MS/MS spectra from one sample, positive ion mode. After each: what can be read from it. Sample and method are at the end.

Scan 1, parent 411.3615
strong (>30%): 149.096 [C10H13O+] 189.127 [C13H17O+]
medium (5-30%): 95.085 [C7H11+] 109.101 [C8H13+] 175.112 [C12H15O+] 190.131 203.143 [C14H19O+] 411.363 [precursor]
weak (<5%): 69.070 81.070 83.086 150.100
Composition C29H47O+; not identified further. Class: Prenol lipids. Estimated probability 0.99. Eluted at 6.1 min.

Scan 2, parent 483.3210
strong (>30%): 465.310 [C29H41N2O3+ loss of H2O] 483.320 [precursor]
medium (5-30%): 126.091 [C7H12NO+] 184.073 [C9H12O4+•] 419.307 [C28H39N2O+ loss of CH2O2 + H2O] 421.320 [C28H41N2O+ loss of CH2O3] 423.300 [C27H39N2O2+ loss of C2H4O2] 441.311 [C27H41N2O3+ loss of C2H2O] 447.299 [C29H39N2O2+ loss of 2 H2O] 466.314
weak (<5%): 149.096 [C10H13O+] 151.086 [C8H11N2O+] 405.289 437.265
Composition C29H43N2O4+; not identified further. Estimated probability 0.96. Eluted at 5.9 min.

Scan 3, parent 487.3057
strong (>30%): 451.284 [C29H39O4+ loss of 2 H2O] 469.293 [C29H41O5+ loss of H2O]
medium (5-30%): 81.070 [C6H9+] 107.086 [C8H11+] 133.101 [C10H13+] 147.116 [C11H15+] 159.117 [C12H15+] 161.133 [C12H17+] 211.148 [C16H19+] 303.231 [C20H31O2+ loss of C9H12O4] 355.263 [C24H35O2+ loss of C5H8O4] 433.274 [C29H37O3+ loss of 3 H2O] 468.326 470.296
Composition C29H43O6+; not identified further. Estimated probability 0.98. Eluted at 6.1 min.

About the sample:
Organism or sample type: Rattus norvegicus
Instrument: maXis
Sample: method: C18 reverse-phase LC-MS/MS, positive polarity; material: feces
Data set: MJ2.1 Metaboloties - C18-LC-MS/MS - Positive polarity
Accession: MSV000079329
